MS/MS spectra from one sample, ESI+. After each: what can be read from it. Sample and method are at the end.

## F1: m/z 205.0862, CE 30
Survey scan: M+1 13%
- ++++, over 60%: 149.023 [C8H5O3+ loss of C4H8]
What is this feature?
Composition C12H13O3+; not identified further. May be an in-source fragment. It comes off at 7.5 min.

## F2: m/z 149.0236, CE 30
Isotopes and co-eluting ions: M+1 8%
- +, up to 5%: 93.034 [C6H5O+ loss of C2O2]
- ++, 5 to 25%: 121.028 [C7H5O2+ loss of CO] 121.039
- ++++, over 60%: 149.024 [C8H5O3+ precursor]
Which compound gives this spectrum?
Composition C8H5O3+; not identified further. It comes off at 7.6 min.

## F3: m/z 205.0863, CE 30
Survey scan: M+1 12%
- ++++, over 60%: 149.023 [C8H5O3+ loss of C4H8]
Best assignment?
Composition C12H13O3+; not identified further. May be an in-source fragment. It comes off at 7.6 min.

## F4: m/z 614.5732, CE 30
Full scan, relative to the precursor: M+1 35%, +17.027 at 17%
- ++, 5 to 25%: 71.086 [C5H11+] 121.101 123.117 [C9H15+]
- +++, 25 to 60%: 81.070 [C6H9+] 95.086 [C7H11+] 109.101 [C8H13+] 313.274 [C19H37O3+] 341.305 [C21H41O3+]
- ++++, over 60%: 579.535 [C37H71O4+ loss of H2O + NH3] 614.575 [C37H76NO5+ precursor]
What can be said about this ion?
Fragments are those of a diacylglycerol. Mass fits DG 16:0_18:0, C37H72O5, as [M+NH4]+. The spectrum gives chain length, not branching or attachment site. It comes off at 7.5 min.

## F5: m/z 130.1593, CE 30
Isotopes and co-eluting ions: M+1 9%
- ++, 5 to 25%: 74.097 [C4H12N+ loss of C4H8]
- +++, 25 to 60%: 88.112 [C5H14N+ loss of C3H6]
- ++++, over 60%: 130.159 [C8H20N+ precursor]
Which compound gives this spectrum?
Composition C8H20N+; not identified further. Class: Organonitrogen compounds. It comes off at 7.6 min.

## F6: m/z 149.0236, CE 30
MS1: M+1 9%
- +, up to 5%: 93.034 [C6H5O+ loss of C2O2] 111.044 121.039
- ++, 5 to 25%: 121.029 [C7H5O2+ loss of CO]
- ++++, over 60%: 149.024 [C8H5O3+ precursor]
Which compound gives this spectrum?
Composition C8H5O3+; not identified further. It comes off at 7.5 min.

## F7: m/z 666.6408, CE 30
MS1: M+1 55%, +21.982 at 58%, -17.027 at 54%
- ++, 5 to 25%: 95.086 [C7H11+] 368.389 [C24H50NO+] 666.640 [C42H84NO4+ precursor]
- +++, 25 to 60%: 262.253 [C18H32N+] 280.264 [C18H34NO+] 298.274 [C18H36NO2+] 339.290 [C21H39O3+] 367.321 [C23H43O3+] 631.566
- ++++, over 60%: 648.629 [C42H82NO3+ loss of H2O]
Best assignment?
Composition C42H84NO4+; not identified further. Class: Sphingolipids. It comes off at 7.5 min.

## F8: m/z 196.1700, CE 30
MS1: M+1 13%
- +, up to 5%: 81.070 [C6H9+] 84.045 [C4H6NO+] 95.086 [C7H11+]
- ++++, over 60%: 196.170 [C12H22NO+ precursor]
Which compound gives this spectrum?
Composition C12H22NO+; not identified further. It comes off at 7.6 min.

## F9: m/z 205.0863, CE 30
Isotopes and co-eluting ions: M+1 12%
- ++++, over 60%: 149.023 [C8H5O3+ loss of C4H8]
What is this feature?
Composition C12H13O3+; not identified further. It comes off at 7.5 min.

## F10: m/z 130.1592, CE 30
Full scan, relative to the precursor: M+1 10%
- ++, 5 to 25%: 74.096 [C4H12N+ loss of C4H8]
- +++, 25 to 60%: 88.112 [C5H14N+ loss of C3H6]
- ++++, over 60%: 130.159 [C8H20N+ precursor]
Annotation?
Composition C8H20N+; not identified further. It comes off at 7.5 min.

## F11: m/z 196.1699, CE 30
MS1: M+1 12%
- +, up to 5%: 81.070 [C6H9+] 84.045 [C4H6NO+] 95.086 [C7H11+]
- ++++, over 60%: 196.170 [C12H22NO+ precursor]
What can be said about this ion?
Composition C12H22NO+; not identified further. It comes off at 7.5 min.

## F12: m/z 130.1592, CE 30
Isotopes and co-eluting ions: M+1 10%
- ++, 5 to 25%: 74.097 [C4H12N+ loss of C4H8]
- +++, 25 to 60%: 88.112 [C5H14N+ loss of C3H6]
- ++++, over 60%: 130.159 [C8H20N+ precursor]
What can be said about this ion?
Composition C8H20N+; not identified further. Class: Organonitrogen compounds. It comes off at 7.5 min.

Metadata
Organism: Arabidopsis thaliana
Mass spectrometer: Thermo Q Exactive HF hybrid Orbitrap
Material: plant tissue
Method: lipidomics, CSH C18, positive mode
Study: Arabidopsis Nit1 knockout metabolomics
Accession: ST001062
